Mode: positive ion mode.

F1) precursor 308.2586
84.0809:7[C5H10N+] 86.0602:7[C4H8NO+] 87.0442:16[C4H7O2+] 98.0601:15[C5H8NO+] 102.0550:10[C4H8NO2+] 104.0707:63[C4H10NO2+] 116.0707:44[C5H10NO2+] 133.1013:7[C10H13+] 135.0805:5[C9H11O+] 170.1177:42[C9H16NO2+] 172.1333:43[C9H18NO2+] 184.1334:21[C10H18NO2+] 238.1804:37[C14H24NO2+ (C5H10 lost)] 240.1960:90[C14H26NO2+ (C5H8 lost)] 262.1440:11 276.1242:8 291.1598:6 308.2589:100[C19H34NO2+ (precursor)]
Result: The ion is C19H34NO2+. Observed at 409 s.

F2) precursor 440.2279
299.1281:36 327.1596:45[C20H23O4+] 341.1752:39[C21H25O4+ (CH9NO4 lost)] 345.1334:55[C19H21O6+ (C3H13NO2 lost)] 345.1706:49[C20H25O5+ (C2H9NO3 lost)] 359.1490:39[C20H23O6+ (C2H11NO2 lost)] 359.1864:50[C21H27O5+ (CH7NO3 lost)] 363.1440:36[C19H23O7+ (C3H11NO lost)] 373.1278:37 373.1656:44[C21H25O6+ (CH9NO2 lost)] 377.1595:46[C20H25O7+ (C2H9NO lost)] 387.1806:64[C22H27O6+ (2 H2O + NH3 lost)] 391.1385:49 391.1771:35 405.1532:64 405.1919:100[C22H29O7+ (H2O + NH3 lost)] 423.1555:61 423.2058:40
Result: Ion C22H34NO8+, likely [M+NH4]+ of C22H30O8; structure open. Observed at 411 s.

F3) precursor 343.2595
114.0915:100[C6H12NO+] 129.0911:7[C7H13O2+] 146.1177:15[C7H16NO2+] 197.1650:3 227.1758:2 228.1597:5[C12H22NO3+] 241.1912:5[C13H25N2O2+] 242.1754:25[C13H24NO3+] 259.2019:17[C13H27N2O3+ (C5H8O lost)] 311.2331:4 343.2598:24[C18H35N2O4+ (precursor)]
Result: Ion C18H35N2O4+, likely [M+H]+ of C18H34N2O4; structure open. Likely class: Fatty Acyls. Observed at 412 s.

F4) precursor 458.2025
87.0442:87[C4H7O2+] 89.0598:100[C4H9O2+] 99.0441:88[C5H7O2+] 133.0860:62[C6H13O3+] 285.1133:42 303.1241:55 317.1398:40 331.1186:52[C18H19O6+] 345.1341:54[C19H21O6+] 345.1714:42 349.1295:48[C18H21O7+] 363.1452:82[C19H23O7+ (C2H9NO3 lost)] 373.1667:37 391.1396:72[C20H23O8+ (CH9NO2 lost)] 391.1782:37 395.1696:37[C20H27O8+ (CH5NO2 lost)] 409.1452:62 423.1574:69
Result: Ion C21H32NO10+, likely [M+NH4]+ of C21H28O10; structure open. Observed at 413 s.

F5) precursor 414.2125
259.1332:35 273.1489:37[C17H21O3+] 287.1281:36[C17H19O4+] 301.1438:58[C18H21O4+] 305.1389:32[C17H21O5+] 315.1595:29[C19H23O4+ (CH9NO4 lost)] 319.1178:33[C17H19O6+ (C3H13NO2 lost)] 319.1544:59[C18H23O5+ (C2H9NO3 lost)] 329.1387:35[C19H21O5+ (CH11NO3 lost)] 333.1700:50[C19H25O5+ (CH7NO3 lost)] 347.1495:63[C19H23O6+ (CH9NO2 lost)] 351.1809:34[C19H27O6+ (CH5NO2 lost)] 361.1648:54[C20H25O6+ (2 H2O + NH3 lost)] 365.1225:33 365.1602:52[C19H25O7+ (CH7NO lost)] 379.1371:34 379.1758:100[C20H27O7+ (H2O + NH3 lost)] 397.1864:43[C20H29O8+ (NH3 lost)]
Result: Ion C20H32NO8+, likely [M+NH4]+ of C20H28O8; structure open. Observed at 414 s.

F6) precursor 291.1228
121.0285:100[C7H5O2+] 121.0648:9[C8H9O+] 123.0441:19[C7H7O2+] 135.0805:22[C9H11O+] 161.0963:5[C11H13O+] 171.0804:11[C12H11O+] 183.0655:7[C9H11O4+] 185.0962:7[C13H13O+] 189.0911:12[C12H13O2+] 197.0809:9[C10H13O4+ (C6H6O lost)] 203.1065:6[C13H15O2+ (C3H4O3 lost)] 213.0912:17[C14H13O2+ (C2H6O3 lost)] 217.0862:26[C13H13O3+ (C3H6O2 lost)] 231.1017:21[C14H15O3+ (C2H4O2 lost)] 241.0859:5[C15H13O3+ (CH6O2 lost)] 245.1174:25[C15H17O3+ (CH2O2 lost)] 259.0965:17[C15H15O4+ (CH4O lost)] 291.1235:9[C16H19O5+ (precursor)]
Result: The ion is C16H19O5+. Observed at 415 s.

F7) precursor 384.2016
229.1225:28 243.1383:29[C16H19O2+] 271.1331:36[C17H19O3+] 289.1075:24[C16H17O5+ (C3H13NO2 lost)] 289.1436:46[C17H21O4+ (C2H9NO3 lost)] 303.1593:52[C18H23O4+ (CH7NO3 lost)] 307.1180:25[C16H19O6+ (C3H11NO lost)] 307.1541:34[C17H23O5+ (C2H7NO2 lost)] 317.1386:38[C18H21O5+ (CH9NO2 lost)] 321.1700:48[C18H25O5+ (CH5NO2 lost)] 331.1540:43[C19H23O5+ (2 H2O + NH3 lost)] 331.1909:25 335.1124:28 335.1493:48[C18H23O6+ (CH7NO lost)] 349.1272:27 349.1648:100[C19H25O6+ (H2O + NH3 lost)] 367.1376:34 367.1757:72[C19H27O7+ (NH3 lost)]
Result: The ion is C19H30NO7+. Observed at 416 s.

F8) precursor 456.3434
114.0914:100[C6H12NO+] 129.0910:7[C7H13O2+] 146.1177:10[C7H16NO2+] 228.1598:9[C12H22NO3+] 241.1912:7[C13H25N2O2+] 242.1753:33[C13H24NO3+] 259.2018:16[C13H27N2O3+] 301.1440:6 341.2440:7[C18H33N2O4+] 343.1545:8 354.2755:9[C19H36N3O3+] 355.2595:20[C19H35N2O4+] 361.1654:9 372.2861:10[C19H38N3O4+ (C5H8O lost)] 389.1603:9 407.1715:7 421.1865:11 456.3441:32[C24H46N3O5+ (precursor)]
Result: Ion C24H46N3O5+, likely [M+H]+ of C24H45N3O5; structure open. Likely class: Fatty Acyls. Observed at 416 s.

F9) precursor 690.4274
81.0702:9[C6H9+] 87.0443:18[C4H7O2+] 89.0599:92[C4H9O2+] 99.0442:100[C5H7O2+] 99.0806:19[C6H11O+] 117.0547:3 131.0706:5[C6H11O3+] 133.0861:66[C6H13O3+] 143.0704:4 143.1068:7[C8H15O2+] 177.1124:17[C8H17O4+] 187.1330:5[C10H19O3+] 215.1281:6[C11H19O4+] 231.1589:3 347.2076:3 391.2332:5 435.2585:4 673.4020:4
Result: Ion C31H64NO15+, likely [M+NH4]+ of C31H60O15; structure open. Likely class: Organooxygen compounds. Observed at 418 s.
Possible structures for C31H60O15 [M+NH4]+ (probability): 0.19 C#CCOCCOCCOCCOCCOCCOCCOCCOCCOCCOCCOCCOCCOCCOCCO; 0.06 C=CC(=O)OCCOCCOCCOCCOCCOCCOCCOCCOCCOCCOCCOCCOCCOCC; 0.75 other

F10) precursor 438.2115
255.1385:24[C17H19O2+] 283.1333:30 297.1487:33[C19H21O3+] 311.1647:22[C20H23O3+] 315.1595:27[C19H23O4+] 325.1439:31[C20H21O4+] 329.1384:24[C19H21O5+] 329.1757:26[C20H25O4+] 339.1594:24[C21H23O4+ (CH9NO4 lost)] 343.1545:46[C20H23O5+ (C2H9NO3 lost)] 357.1700:44[C21H25O5+ (CH7NO3 lost)] 361.1654:29[C20H25O6+ (C2H7NO2 lost)] 371.1494:33[C21H23O6+ (CH9NO2 lost)] 375.1812:49[C21H27O6+ (CH5NO2 lost)] 385.1644:36[C22H25O6+ (2 H2O + NH3 lost)] 389.1606:34[C21H25O7+ (CH7NO lost)] 403.1755:100[C22H27O7+ (H2O + NH3 lost)] 421.1885:79
Result: Ion C22H32NO8+, likely [M+NH4]+ of C22H28O8; structure open. Likely class: Prenol lipids. Observed at 418 s.

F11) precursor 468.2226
99.0442:40[C5H7O2+] 267.1383:32 295.1330:34 299.1281:33 313.1439:43 327.1595:44[C20H23O4+] 341.1387:40[C20H21O5+] 355.1547:54[C21H23O5+] 359.1494:33[C20H23O6+] 373.1275:32 373.1651:52[C21H25O6+ (C2H9NO3 lost)] 387.1805:52[C22H27O6+ (CH7NO3 lost)] 401.1613:56 405.1965:38 415.1711:52 419.1772:48 433.1870:100[C23H29O8+ (H2O + NH3 lost)] 451.2035:55
Result: Ion C23H34NO9+, likely [M+NH4]+ of C23H30O9; structure open. Observed at 419 s.

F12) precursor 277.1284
105.0183:7[C3H5O4+] 115.0389:3[C5H7O3+] 129.0182:11[C5H5O4+] 133.0495:18[C5H9O4+] 139.0026:3 157.0137:3 157.0496:100[C7H9O4+] 203.0912:4[C9H15O5+ (C3H6O2 lost)]
Result: Triethyl citrate, C12H20O7, [M+H]+, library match (level 2). SMILES CCOC(=O)CC(O)(CC(=O)OCC)C(=O)OCC. (Carboxylic acids and derivatives). Observed at 419 s.

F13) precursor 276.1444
87.0442:33[C4H7O2+] 93.0700:3 139.0755:6[C8H11O2+] 155.0704:100[C8H11O3+] 167.0705:9[C9H11O3+] 171.1017:3 173.0811:21[C8H13O4+] 181.0864:3 191.0914:3 195.0651:4 199.0966:10[C10H15O4+ (C2H7NO2 lost)] 209.1168:3 227.0917:10[C11H15O5+ (CH7NO lost)] 241.1073:10[C12H17O5+ (H2O + NH3 lost)] 244.0970:3 245.1022:4[C11H17O6+ (CH5N lost)] 259.1179:64[C12H19O6+ (NH3 lost)] 276.1434:16[C12H22NO6+ (precursor)]
Result: The ion is C12H22NO6+. Observed at 419 s.

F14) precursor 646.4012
81.0701:6[C6H9+] 87.0442:10[C4H7O2+] 89.0599:55[C4H9O2+] 99.0442:100[C5H7O2+] 99.0806:11[C6H11O+] 109.0648:2 113.0964:2 117.0548:12[C5H9O3+] 131.0704:3 133.0861:43[C6H13O3+] 143.0703:3 143.1069:6[C8H15O2+] 161.0814:3 177.1125:9[C8H17O4+] 187.1330:4 195.1221:2 231.1592:4[C12H23O4+] 629.3752:3
Result: Ion C29H60NO14+, likely [M+NH4]+ of C29H56O14; structure open. Likely class: Carboxylic acids and derivatives. Observed at 419 s.
Possible structures for C29H56O14 [M+NH4]+ (probability): 0.21 C#CCOCCOCCOCCOCCOCCOCCOCCOCCOCCOCCOCCOCCOCCO; 0.79 other

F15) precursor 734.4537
81.0701:8[C6H9+] 87.0442:18[C4H7O2+] 89.0599:90[C4H9O2+] 99.0442:100[C5H7O2+] 99.0806:17[C6H11O+] 117.0548:3 131.0704:5[C6H11O3+] 133.0861:65[C6H13O3+] 143.0704:3 143.1069:7[C8H15O2+] 177.1124:17[C8H17O4+] 187.1332:3 215.1276:5[C11H19O4+] 231.1593:3 347.2066:3 391.2336:3 435.2585:3 717.4271:4
Result: Ion C33H68NO16+, likely [M+NH4]+ of C33H64O16; structure open. Observed at 421 s.

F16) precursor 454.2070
299.1283:46 313.1438:45[C19H21O4+] 331.1546:38[C19H23O5+] 341.1385:58[C20H21O5+] 341.1758:42[C21H25O4+] 359.1493:72[C20H23O6+ (C2H9NO3 lost)] 359.1873:40 373.1644:54[C21H25O6+ (CH7NO3 lost)] 373.2028:40 377.1608:42[C20H25O7+ (C2H7NO2 lost)] 387.1437:59[C21H23O7+ (CH9NO2 lost)] 391.1750:50[C21H27O7+ (CH5NO2 lost)] 401.1580:40 401.1971:65 405.1530:61 419.1695:100[C22H27O8+ (H2O + NH3 lost)] 419.2109:61 437.1757:68
Result: Ion C22H32NO9+, likely [M+NH4]+ of C22H28O9; structure open. Observed at 422 s.

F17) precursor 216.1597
86.0966:91[C5H12N+] 128.1071:64[C7H14NO+ (*CN(CCCC)C(C)=O)] 170.1177:100[C9H16NO2+ (C2H6O lost)] 174.1490:12[C9H20NO2+ (C2H2O lost)] 216.1591:4[C11H22NO3+ (precursor)]
Result: C11H21NO3, seen as [M+H]+; assigned to Ethyl 3-(N-butylacetamido)propionate, CCCCN(CCC(=O)OCC)C(C)=O. Likely class: Carboxylic acids and derivatives. Observed at 423 s.
Possible structures for C11H21NO3 [M+H]+ (probability): 0.96 Ethyl 3-(N-butylacetamido)propionate, CCCCN(CCC(=O)OCC)C(C)=O; 0.04 other

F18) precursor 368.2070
101.0598:54[C5H9O2+] 259.1693:9[C17H23O2+] 262.1077:72 269.1539:8[C18H21O2+ (CH9NO4 lost)] 273.1487:10[C17H21O3+ (C2H9NO3 lost)] 287.1644:100[C18H23O3+ (CH7NO3 lost)] 291.1592:8[C17H23O4+ (C2H7NO2 lost)] 294.1340:19[C15H20NO5+ (C4H10O lost)] 305.1385:8[C17H21O5+ (C2H9NO lost)] 305.1750:15[C18H25O4+ (CH5NO2 lost)] 315.1593:19[C19H23O4+ (2 H2O + NH3 lost)] 319.1544:8[C18H23O5+ (CH7NO lost)] 333.1331:11 333.1697:87[C19H25O5+ (H2O + NH3 lost)] 336.1448:9 351.1434:15 351.1807:29[C19H27O6+ (NH3 lost)] 368.2078:22[C19H30NO6+ (precursor)]
Result: Ion C19H30NO6+, likely [M+NH4]+ of C19H26O6; structure open. Observed at 430 s.

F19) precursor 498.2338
109.0651:37[C7H9O+] 311.1282:39 325.1442:50 329.1390:36 339.1598:38[C21H23O4+] 343.1546:47 353.1385:39[C21H21O5+] 357.1703:38[C21H25O5+] 371.1491:46[C21H23O6+] 385.1646:62[C22H25O6+] 403.1803:58 413.1545:37 417.1953:43 431.1715:61[C23H27O8+ (CH9NO2 lost)] 445.1768:49 449.1879:68 463.1967:100[C24H31O9+ (H2O + NH3 lost)] 481.2123:36
Result: Ion C24H36NO10+, likely [M+NH4]+ of C24H32O10; structure open. Observed at 431 s.

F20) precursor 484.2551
83.0494:46[C5H7O+] 89.0598:100[C4H9O2+] 133.0861:67[C6H13O3+] 145.1014:77[C11H13+] 163.1119:43[C11H15O+] 191.1070:57[C12H15O2+] 209.1174:64[C12H17O3+] 283.1331:44 311.1282:49 329.1388:48 343.1546:49 357.1330:53 371.1487:59[C21H23O6+] 389.1593:82[C21H25O7+ (C3H13NO2 lost)] 417.1507:82 435.1631:60 449.1733:79 467.1905:47
Result: The ion is C24H38NO9+. Observed at 432 s.

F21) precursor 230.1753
85.0650:4[C5H9O+] 88.1122:17[C5H14N+] 111.0442:6[C6H7O2+] 115.0755:3 129.0547:4 152.1434:2 170.1541:78[C10H20NO+ (C2H4O2 lost)] 177.1275:2 180.1384:2 195.1382:5[C12H19O2+ (H2O + NH3 lost)] 198.1490:100[C11H20NO2+ (CH4O lost)] 230.1737:4[C12H24NO3+ (precursor)]
Result: Ion C12H24NO3+, likely [M+H]+ of C12H23NO3; structure open. Likely class: Fatty Acyls. Observed at 433 s.

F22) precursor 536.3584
81.0337:3 81.0702:4[C6H9+] 93.0701:6[C7H9+] 95.0493:4[C6H7O+] 95.0856:3[C7H11+] 105.0700:3[C8H9+] 107.0856:3[C8H11+] 109.0650:5[C7H9O+] 110.0966:69[C7H12N+] 133.1012:2 135.0807:3[C9H11O+] 165.0912:3[C10H13O2+] 430.3320:7[C27H44NO3+] 448.3430:14[C27H46NO4+ (C3H4O3 lost)] 500.3392:5[C30H46NO5+ (2 H2O lost)] 501.2122:4 518.3487:17[C30H48NO6+ (H2O lost)] 536.3591:100[C30H50NO7+ (precursor)]
Result: The ion is C30H50NO7+. Observed at 434 s.

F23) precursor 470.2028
215.1281:75[C11H19O4+] 269.1175:64 315.1229:80 329.1385:73[C19H21O5+] 343.1176:68[C19H19O6+] 343.1545:68[C20H23O5+] 357.1329:65[C20H21O6+] 357.1705:96[C21H25O5+] 375.1437:100[C20H23O7+ (C2H9NO3 lost)] 375.1816:83[C21H27O6+ (CH5NO4 lost)] 385.1649:71 403.1375:87 403.1769:91 417.1916:86 421.1394:91 421.1893:71 435.1630:97 435.2129:89
Result: Ion C22H32NO10+, likely [M+NH4]+ of C22H28O10; structure open. Observed at 434 s.

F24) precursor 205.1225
79.0545:3 81.0337:5[C5H5O+] 93.0700:3 95.0857:3 107.0493:19[C7H7O+ (C6H10O lost)] 109.0650:5[C7H9O+ (C6H8O lost)] 119.0856:6[C9H11+ (C4H6O2 lost)] 121.0649:5[C8H9O+ (C5H8O lost)] 131.0857:4[C10H11+ (C3H6O2 lost)] 137.0962:8[C9H13O+ (C4H4O lost)] 145.0649:5[C10H9O+ (C3H8O lost)] 145.1013:10[C11H13+ (C2H4O2 lost)] 147.0806:12[C10H11O+ (C3H6O lost)] 149.0599:100[C9H9O2+ (C4H8 lost)] 159.1171:7[C12H15+ (CH2O2 lost)] 163.1119:4 187.1119:16[C13H15O+ (H2O lost)] 205.1225:88[C13H17O2+ (precursor)]
Result: The ion is C13H17O2+. Observed at 435 s.

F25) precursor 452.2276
107.0857:24[C8H11+] 297.1487:25 311.1648:35[C20H23O3+] 325.1432:24[C20H21O4+] 329.1753:26[C20H25O4+] 339.1596:39[C21H23O4+] 353.1754:27[C22H25O4+ (CH9NO4 lost)] 357.1330:26[C20H21O6+ (C3H13NO2 lost)] 357.1704:40[C21H25O5+ (C2H9NO3 lost)] 371.1862:47[C22H27O5+ (CH7NO3 lost)] 385.1684:35 389.1968:38[C22H29O6+ (CH5NO2 lost)] 399.1789:56 403.1381:25 403.1833:33 417.1492:24 417.1916:100[C23H29O7+ (H2O + NH3 lost)] 435.2090:59
Result: Ion C23H34NO8+, likely [M+NH4]+ of C23H30O8; structure open. Observed at 435 s.

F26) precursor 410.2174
87.0443:34[C4H7O2+] 269.1539:31[C18H21O2+] 297.1490:34[C19H21O3+] 315.1231:35[C18H19O5+ (C3H13NO2 lost)] 315.1596:51[C19H23O4+ (C2H9NO3 lost)] 329.1753:57[C20H25O4+ (CH7NO3 lost)] 333.1335:30[C18H21O6+ (C3H11NO lost)] 333.1701:34[C19H25O5+ (C2H7NO2 lost)] 343.1548:46[C20H23O5+ (CH9NO2 lost)] 347.1486:40[C19H23O6+ (C2H9NO lost)] 347.1863:41[C20H27O5+ (CH5NO2 lost)] 357.1699:51[C21H25O5+ (2 H2O + NH3 lost)] 361.1280:37 361.1658:42[C20H25O6+ (CH7NO lost)] 375.1426:49 375.1812:100[C21H27O6+ (H2O + NH3 lost)] 393.1529:56 393.1923:80[C21H29O7+ (NH3 lost)]
Result: Ion C21H32NO7+, likely [M+NH4]+ of C21H28O7; structure open. Observed at 440 s.

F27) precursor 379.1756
119.0856:49[C9H11+] 199.1119:50[C14H15O+] 227.1074:54[C15H15O2+] 241.1228:73[C16H17O2+] 255.1384:60[C17H19O2+] 259.1332:47[C16H19O3+] 273.1490:54[C17H21O3+] 283.1333:53[C18H19O3+ (C2H8O4 lost)] 287.1286:50[C17H19O4+ (C3H8O3 lost)] 301.1437:81[C18H21O4+ (C2H6O3 lost)] 315.1596:51[C19H23O4+ (CH2O2 + H2O lost)] 319.1550:52[C18H23O5+ (C2H4O2 lost)] 329.1387:56[C19H21O5+ (CH6O2 lost)] 347.1498:58[C19H23O6+ (CH4O lost)] 361.1648:73[C20H25O6+ (H2O lost)] 361.2031:50 362.1658:49 379.1760:100[C20H27O7+ (precursor)]
Result: The ion is C20H27O7+. Observed at 441 s.

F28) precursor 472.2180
257.1172:44[C16H17O3+] 271.1331:43 285.1126:52 299.1281:71 303.1229:52 317.1385:65 327.1228:50[C19H19O5+] 331.1545:55[C19H23O5+] 345.1335:84[C19H21O6+] 359.1494:69[C20H23O6+] 363.1445:61[C19H23O7+] 373.1280:44[C20H21O7+ (C2H13NO3 lost)] 377.1599:94[C20H25O7+ (C2H9NO3 lost)] 391.1761:43[C21H27O7+ (CH7NO3 lost)] 395.1726:46 405.1541:94[C21H25O8+ (CH9NO2 lost)] 423.1643:100[C21H27O9+ (CH7NO lost)] 437.1757:90
Result: The ion is C22H34NO10+. Observed at 442 s.

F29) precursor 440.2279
115.0755:69[C6H11O2+] 285.1125:34 299.1644:41[C19H23O3+] 313.1439:36[C19H21O4+] 327.1595:56[C20H23O4+] 345.1330:39[C19H21O6+ (C3H13NO2 lost)] 345.1706:59[C20H25O5+ (C2H9NO3 lost)] 359.1859:57[C21H27O5+ (CH7NO3 lost)] 373.1656:60[C21H25O6+ (CH9NO2 lost)] 377.1592:38[C20H25O7+ (C2H9NO lost)] 377.1974:34[C21H29O6+ (CH5NO2 lost)] 387.1807:53[C22H27O6+ (2 H2O + NH3 lost)] 391.1384:42 391.1765:40[C21H27O7+ (CH7NO lost)] 405.1520:41 405.1916:100[C22H29O7+ (H2O + NH3 lost)] 423.1616:36 423.2029:47[C22H31O8+ (NH3 lost)]
Result: Ion C22H34NO8+, likely [M+NH4]+ of C22H30O8; structure open. Observed at 444 s.

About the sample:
Source given for the study: environmental samples
Acquired on: Q Exactive
Study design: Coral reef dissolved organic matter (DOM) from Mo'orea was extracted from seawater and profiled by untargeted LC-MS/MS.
Setting: coral reef, Mo'orea
Material: seawater DOM (PPL extract)
Method: Q Exactive LC-MS/MS, PPL extract
Dataset: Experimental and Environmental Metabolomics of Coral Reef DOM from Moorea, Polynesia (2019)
